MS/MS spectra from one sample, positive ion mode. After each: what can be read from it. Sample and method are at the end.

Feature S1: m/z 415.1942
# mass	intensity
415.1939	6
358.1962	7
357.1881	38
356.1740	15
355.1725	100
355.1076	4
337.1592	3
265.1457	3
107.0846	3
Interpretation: Unknown. Elutes at 201 s.

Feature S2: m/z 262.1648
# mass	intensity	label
185.1164	5	C10H17O3+ loss of C2H7NO2
168.1089	3
167.1067	44	C10H15O2+ loss of C2H9NO3
149.0962	17	C10H13O+ loss of C2H11NO4
140.1145	7
139.1111	100	C9H15O+ loss of C3H9NO4
131.0849	5	C10H11+ loss of C2H13NO5
125.0960	3
123.1158	3
122.1045	6
121.1008	86
109.0650	8	C7H9O+ loss of C5H15NO4
108.0896	4
107.0855	52	C8H11+ loss of C4H13NO5
105.0701	4	C8H9+ loss of C4H15NO5
97.0640	4	C6H9O+ loss of C6H15NO4
95.0858	6	C7H11+ loss of C5H13NO5
93.0697	6	C7H9+ loss of C5H15NO5
91.0544	3
81.0703	3
Interpretation: Likely formula C12H20O5 ([M+NH4]+, ion C12H24NO5+). Elutes at 242 s.

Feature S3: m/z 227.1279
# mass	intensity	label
167.1069	29	C10H15O2+ loss of C2H4O2
150.1002	14
149.0961	100	C10H13O+ loss of C2H6O3
139.1120	26	C9H15O+ loss of C3H4O3
133.0766	14
125.0973	16
124.0883	8
123.0792	9
122.1060	6
121.1014	80
121.0649	65	C8H9O+ loss of C4H10O3
119.0836	7
119.0616	7
109.0654	21	C7H9O+ loss of C5H10O3
107.0857	14	C8H11+ loss of C4H8O4
107.0483	5	C7H7O+ loss of C5H12O3
105.0694	34	C8H9+ loss of C4H10O4
105.0458	12
103.0570	5
93.0701	19	C7H9+ loss of C5H10O4
81.0692	5	C6H9+ loss of C6H10O4
79.0527	7
Interpretation: Likely formula C12H18O4 ([M+H]+, ion C12H19O4+). Elutes at 238 s.

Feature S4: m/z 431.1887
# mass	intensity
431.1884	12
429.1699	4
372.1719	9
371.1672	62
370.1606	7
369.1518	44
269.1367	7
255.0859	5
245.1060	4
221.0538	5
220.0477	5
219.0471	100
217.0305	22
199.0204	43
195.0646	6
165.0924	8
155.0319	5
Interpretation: Unassigned. Elutes at 206 s.

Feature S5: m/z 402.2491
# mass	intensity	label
345.2009	41
343.1854	15
343.1465	24
173.0800	26	C8H13O4+
157.0903	11
155.0700	52	C8H11O3+
154.1302	9
153.1273	34
151.1109	22
149.0967	12	C10H13O+
139.1118	11	C9H15O+
137.0977	14
135.1166	100
133.1007	17
127.0755	66	C7H11O2+
121.0978	14
119.0853	15	C9H11+
109.1022	10
109.0641	22	C7H9O+
107.0845	43	C8H11+
97.0656	9	C6H9O+
93.0699	14	C7H9+
Interpretation: Likely formula C20H32O7 ([M+NH4]+, ion C20H36NO7+). Elutes at 332 s.

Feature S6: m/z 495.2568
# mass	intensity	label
493.2328	2
268.1216	17
267.1204	100	C12H20NaO5+
267.0518	2
265.0982	2
253.1384	3
252.1260	5
251.1260	27
208.1014	7
207.0991	82	C10H16NaO3+
193.1193	3
192.1103	2
191.1056	23	C12H15O2+
185.1175	6	C10H17O3+
167.1071	6	C10H15O2+
151.1126	2
139.1101	6	C7H16NaO+
135.1157	3
Interpretation: Likely formula C24H40O9 ([M+Na]+, ion C24H40NaO9+). Elutes at 253 s.

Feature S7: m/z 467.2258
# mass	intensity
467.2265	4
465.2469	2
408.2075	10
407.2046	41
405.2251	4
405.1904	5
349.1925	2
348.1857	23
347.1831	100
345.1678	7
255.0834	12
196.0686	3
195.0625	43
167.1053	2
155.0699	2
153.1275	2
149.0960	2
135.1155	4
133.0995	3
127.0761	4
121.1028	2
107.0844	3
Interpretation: Unknown. Elutes at 322 s.

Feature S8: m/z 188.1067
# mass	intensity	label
174.0881	3
173.0830	15	C11H11NO+•
146.0923	8
145.0882	100	C10H11N+•
144.0808	12	C10H10N+ loss of C2H4O
130.0643	2
Interpretation: Likely formula C12H13NO ([M+H]+, ion C12H14NO+). Elutes at 281 s.

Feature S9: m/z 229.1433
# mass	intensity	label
169.1220	12	C10H17O2+ loss of C2H4O2
152.1180	9
151.1124	64
134.1012	10
133.1012	68
131.0832	7
124.1192	6
123.1171	100
123.0801	74	C8H11O+ loss of C4H10O3
109.1018	32	C8H13+ loss of C4H8O4
109.0642	24	C7H9O+ loss of C5H12O3
108.0576	8
107.0851	40	C8H11+ loss of C4H10O4
105.0697	39	C8H9+ loss of C4H12O4
105.0495	7
98.9748	8
95.0866	7
95.0497	9	C6H7O+ loss of C6H14O3
93.0700	25	C7H9+ loss of C5H12O4
91.0541	17	C7H7+ loss of C5H14O4
81.0707	40	C6H9+ loss of C6H12O4
79.0562	10
Interpretation: Likely formula C12H20O4 ([M+H]+, ion C12H21O4+). Elutes at 218 s.

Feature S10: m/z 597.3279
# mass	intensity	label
597.3290	100	C32H45N4O7+ (precursor)
595.3095	13
555.3180	3	C30H43N4O6+ loss of C2H2O
422.2842	8
421.2801	33	C22H37N4O4+ loss of C10H8O3
404.2552	5	C22H34N3O4+ loss of C10H11NO3
348.2001	6
347.1965	30	C19H27N2O4+
334.1823	8
333.1801	39	C18H25N2O4+
327.1806	3
305.1873	2
267.1560	3	C10H23N2O6+
248.1268	7
245.2336	2
235.1160	12
234.1125	65	C13H16NO3+
178.0586	7
177.0543	44	C10H9O3+
171.1478	3
157.1320	7
145.0298	6
Interpretation: Likely formula C32H44N4O7 ([M+H]+, ion C32H45N4O7+). Elutes at 234 s.
Chance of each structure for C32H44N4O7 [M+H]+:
  COc1cc(C=CC(=O)NCCCNCCCCN(CCCNC(C)=O)C(=O)C=Cc2ccc(O)c(OC)c2)ccc1O (in silico): 0.07
  COc1cc(C=CC(=O)NCCCNCCCCN(CCCNC(=O)C=Cc2ccc(O)c(OC)c2)C(C)=O)ccc1O (in silico): 0.05
  something else: 0.88

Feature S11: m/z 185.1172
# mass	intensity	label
149.0950	7	C10H13O+ loss of 2 H2O
139.1113	53	C9H15O+ loss of CH2O2
133.0741	6
131.0857	13	C10H11+ loss of 3 H2O
125.0976	8
122.1036	6
121.1013	100
119.0853	9	C9H11+ loss of CH6O3
119.0608	16
109.0645	41	C7H9O+ loss of C3H8O2
108.0884	7
107.0853	98	C8H11+ loss of C2H6O3
106.0756	8
105.0695	44	C8H9+ loss of C2H8O3
105.0451	11
97.0646	18	C6H9O+ loss of C4H8O2
95.0857	12	C7H11+ loss of C3H6O3
95.0498	6	C6H7O+ loss of C4H10O2
93.0698	30	C7H9+ loss of C3H8O3
91.0544	39	C7H7+ loss of C3H10O3
81.0701	15	C6H9+ loss of C4H8O3
79.0547	19	C6H7+ loss of C4H10O3
Interpretation: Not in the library, but it fragments like Loliolide (CC1(C)CC(O)CC2(C)OC(=O)C=C12) offset by -12.0000 = -C. So [M+H]+ of C10H16O3. Treat the relationship as a lead only. Elutes at 242 s.

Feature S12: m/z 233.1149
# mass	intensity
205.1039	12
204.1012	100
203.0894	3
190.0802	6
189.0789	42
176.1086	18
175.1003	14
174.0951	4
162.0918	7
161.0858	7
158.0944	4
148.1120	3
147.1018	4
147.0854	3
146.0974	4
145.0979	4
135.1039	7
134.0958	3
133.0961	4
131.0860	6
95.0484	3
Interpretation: Not annotated. Elutes at 313 s.

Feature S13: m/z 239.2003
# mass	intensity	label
203.1787	8	C15H23+ loss of 2 H2O
161.1320	13	C12H17+ loss of C3H10O2
147.1156	19
145.0983	8
139.1117	7	C9H15O+ loss of C6H12O
137.1330	20	C10H17+ loss of C5H10O2
136.1194	17
135.1167	100
133.1002	22
123.1180	14
121.1008	13
120.0929	10	C9H12+•
119.0855	25	C9H11+ loss of C6H16O2
119.0608	6
109.1029	14
107.0862	73	C8H11+ loss of C7H16O2
105.0702	18	C8H9+ loss of C7H18O2
95.0853	21	C7H11+ loss of C8H16O2
93.0705	25	C7H9+ loss of C8H18O2
91.0534	14	C7H7+ loss of C8H20O2
81.0695	8	C6H9+ loss of C9H18O2
79.0554	7
Interpretation: The ion is C15H27O2+. Elutes at 286 s.

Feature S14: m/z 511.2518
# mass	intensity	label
268.1236	14
267.1202	100	C12H20NaO5+
208.1021	9
207.0991	80	C10H16NaO3+
Interpretation: The ion is C24H40NaO10+. Elutes at 242 s.

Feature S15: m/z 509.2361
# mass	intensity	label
509.2290	12
507.2988	4
507.2524	7
451.2144	5
450.2187	6
449.2142	28	C22H34NaO8+ loss of C2H4O2
447.2369	4	C23H36NaO7+ loss of CH2O3
447.1971	6	C22H32NaO8+ loss of C2H6O2
391.2052	7
391.1757	5	C21H27O7+ loss of C3H11NaO3
390.1980	17
389.1939	100
387.1787	4
346.2054	6
345.2027	21	C19H30NaO4+ loss of C5H8O6
301.2189	3
291.1609	2
249.1455	3
233.1176	3
135.1185	4
121.1008	3
107.0857	3
Interpretation: Likely formula C24H38O10 ([M+Na]+, ion C24H38NaO10+). Elutes at 306 s.

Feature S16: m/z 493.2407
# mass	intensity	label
493.2433	17	C24H38NaO9+ (precursor)
435.2318	28
434.2239	12
433.2206	55
433.1740	8
431.2054	20
376.2172	8
375.2138	43	C20H32NaO5+ loss of C4H6O4
374.2026	25
373.1968	100	C20H30NaO5+ loss of C4H8O4
371.1821	21	C20H28NaO5+ loss of C4H10O4
329.2072	8	C19H30NaO3+ loss of C5H8O6
283.1148	9	C12H20NaO6+
265.1064	12	C14H17O5+
207.0997	12	C10H16NaO3+
205.0832	17	C10H14NaO3+
167.1064	10	C10H15O2+
153.1264	13
149.0966	10	C10H13O+
135.1164	23
123.1171	13
107.0836	11
Interpretation: Likely formula C24H38O9 ([M+Na]+, ion C24H38NaO9+). Elutes at 321 s.

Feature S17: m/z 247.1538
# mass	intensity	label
169.1221	12	C10H17O2+ loss of C2H6O3
162.1287	9
153.1268	52
153.0879	7
151.1108	41
136.1195	13
135.1165	100
133.1012	41
125.0947	12
123.1164	37
123.0795	30	C8H11O+ loss of C4H12O4
111.0814	8
109.1004	36	C8H13+ loss of C4H10O5
109.0667	9
107.0849	55	C8H11+ loss of C4H12O5
105.0701	15	C8H9+ loss of C4H14O5
97.0648	6	C6H9O+ loss of C6H14O4
95.0862	9	C7H11+ loss of C5H12O5
95.0504	7
93.0706	18	C7H9+ loss of C5H14O5
91.0548	7	C7H7+ loss of C5H16O5
81.0704	16	C6H9+ loss of C6H14O5
Interpretation: Likely formula C12H22O5 ([M+H]+, ion C12H23O5+). Elutes at 219 s.

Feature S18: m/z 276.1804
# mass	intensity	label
199.1333	10	C11H19O3+ loss of C2H7NO2
182.1267	8
181.1222	45	C11H17O2+ loss of C2H9NO3
167.1050	11
163.1123	18	C11H15O+ loss of C2H11NO4
155.1089	7
153.1272	62
151.1112	8
149.0969	6	C10H13O+ loss of C3H13NO4
139.1091	11
136.1188	8
135.1162	72
133.1011	10
122.1043	9
121.1018	100
111.0798	10	C7H11O+ loss of C6H15NO4
109.1016	9	C8H13+ loss of C5H13NO5
109.0665	15
107.0853	24	C8H11+ loss of C5H15NO5
105.0696	9	C8H9+ loss of C5H17NO5
95.0844	7
93.0714	7
Interpretation: Likely formula C13H22O5 ([M+NH4]+, ion C13H26NO5+). Elutes at 270 s.

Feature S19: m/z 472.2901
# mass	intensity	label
357.2042	98	C22H29O4+ loss of C2H13NO4
355.1883	17	C22H27O4+ loss of C2H15NO4
335.2222	39	C20H31O4+ loss of C4H11NO4
318.2146	23
317.2112	56
299.2013	46
257.1888	35	C18H25O+
177.0901	76	C11H13O2+
169.0858	16	C9H13O3+
167.1062	40	C10H15O2+
153.1268	19
151.1112	54
149.0958	100	C10H13O+
141.0921	22
139.1119	37	C9H15O+
135.1168	50
135.0799	17	C9H11O+
133.1011	50
123.1160	25
123.0808	21	C8H11O+
121.1006	38
107.0851	40	C8H11+
Interpretation: Likely formula C24H38O8 ([M+NH4]+, ion C24H42NO8+). Elutes at 330 s.

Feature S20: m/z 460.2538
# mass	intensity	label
403.1765	12
401.1937	14
343.1887	15	C21H27O4+ loss of CH11NO5
255.0838	15
211.1349	14	C15H17N+•
195.0626	18
173.0811	33	C8H13O4+
167.1068	14	C10H15O2+
165.0897	16
155.0705	69	C8H11O3+
153.1273	62
151.1108	73
149.0955	19	C10H13O+
137.0967	18	C9H13O+
136.1175	13
135.1164	100
133.0997	93
127.0749	53	C7H11O2+
123.1163	39
109.1007	17	C8H13+
107.0858	44	C8H11+
93.0693	13	C7H9+
Interpretation: Likely formula C22H34O9 ([M+NH4]+, ion C22H38NO9+). Elutes at 319 s.

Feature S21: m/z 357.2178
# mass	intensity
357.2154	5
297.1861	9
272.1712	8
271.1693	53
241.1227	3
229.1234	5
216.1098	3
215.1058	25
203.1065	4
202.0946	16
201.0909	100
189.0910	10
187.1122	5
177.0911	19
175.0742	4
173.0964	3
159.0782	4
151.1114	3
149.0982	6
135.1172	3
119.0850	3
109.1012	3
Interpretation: Not annotated. Elutes at 293 s.

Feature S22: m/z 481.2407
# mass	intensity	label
481.2426	20	C23H38NaO9+ (precursor)
479.2921	12
479.2650	13
479.2233	13
422.2254	15
421.2219	52
419.2418	37	C22H36NaO6+ loss of CH2O3
419.2029	27	C21H32NaO7+ loss of C2H6O2
418.2292	12
362.2044	28
361.1988	100
360.2175	13
359.2159	60
359.1846	61
358.2072	44
357.2057	17	C22H29O4+ loss of CH9NaO5
269.0979	58	C11H18NaO6+
251.1247	12	C12H20NaO4+
209.0787	78	C9H14NaO4+
149.0954	12	C10H13O+
135.1148	18
133.1004	12
Interpretation: Likely formula C23H38O9 ([M+Na]+, ion C23H38NaO9+). Elutes at 331 s.

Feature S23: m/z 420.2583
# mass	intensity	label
363.2114	15
363.1768	17
361.1972	15
361.1614	15
359.1820	12
219.1784	12
173.0854	9
155.0696	33	C8H11O3+
154.1310	8
153.1267	61
151.1109	17
137.0989	8
136.1187	13
135.1161	100
133.1008	20
127.0751	46	C7H11O2+
123.1160	9
121.1004	11
109.0620	8
107.0851	14	C8H11+
95.0859	8	C7H11+
93.0669	10
Interpretation: Likely formula C20H34O8 ([M+NH4]+, ion C20H38NO8+). Elutes at 281 s.

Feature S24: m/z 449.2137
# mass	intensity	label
449.2152	16	C22H34NaO8+ (precursor)
447.2791	8
393.2247	28
392.2134	10
391.2089	100
390.1970	17
389.1950	85
387.1786	12
345.2037	11
329.1720	20	C18H26NaO4+ loss of C4H8O4
241.1024	21	C19H13+
239.0878	9	C10H16NaO5+
237.0725	9	C10H14NaO5+
235.1305	34	C12H20NaO3+
221.0760	11
207.1016	9	C12H15O3+
205.0842	9	C10H14NaO3+
183.1021	10	C10H15O3+
175.1101	18	C10H16NaO+
165.0907	9	C10H13O2+
153.1266	9
135.1161	26
Interpretation: Likely formula C22H34O8 ([M+Na]+, ion C22H34NaO8+). Elutes at 303 s.

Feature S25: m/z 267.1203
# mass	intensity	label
267.1221	6	C12H20NaO5+ (precursor)
223.0634	3
215.0975	2
208.1018	11
207.0987	100	C10H16NaO3+ loss of C2H4O2
167.1069	5	C10H15O2+ loss of C2H5NaO3
163.1086	3
149.0943	3
139.1115	14	C9H15O+ loss of C3H5NaO4
133.1003	2
121.1002	20
119.0856	2
118.0839	2
109.0649	5	C7H9O+ loss of C5H11NaO4
108.0880	2
107.0861	10	C8H11+ loss of C4H9NaO5
105.0694	4
97.0649	3
93.0706	4
Interpretation: Likely formula C12H20O5 ([M+Na]+, ion C12H20NaO5+). Elutes at 241 s.

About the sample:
Source given for the study: food metagenome
Acquired on: maXis
Study design: Untargeted metabolomics of diverse complex food samples, including condiments, sauces, spices and sweeteners, extracted with ethanol. The study is a survey of food chemistry with no designed group comparison.
Preparation in this study: Standard ethanol extraction; C18 reversed-phase UHPLC on a Bruker maXis Impact, positive-mode LC-MS/MS.
Extract: ethanol
Method: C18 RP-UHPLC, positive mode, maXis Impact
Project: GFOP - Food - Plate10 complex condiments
Keywords: Global FoodOmics, GFOP, food, complex, condiment, metabolome
MassIVE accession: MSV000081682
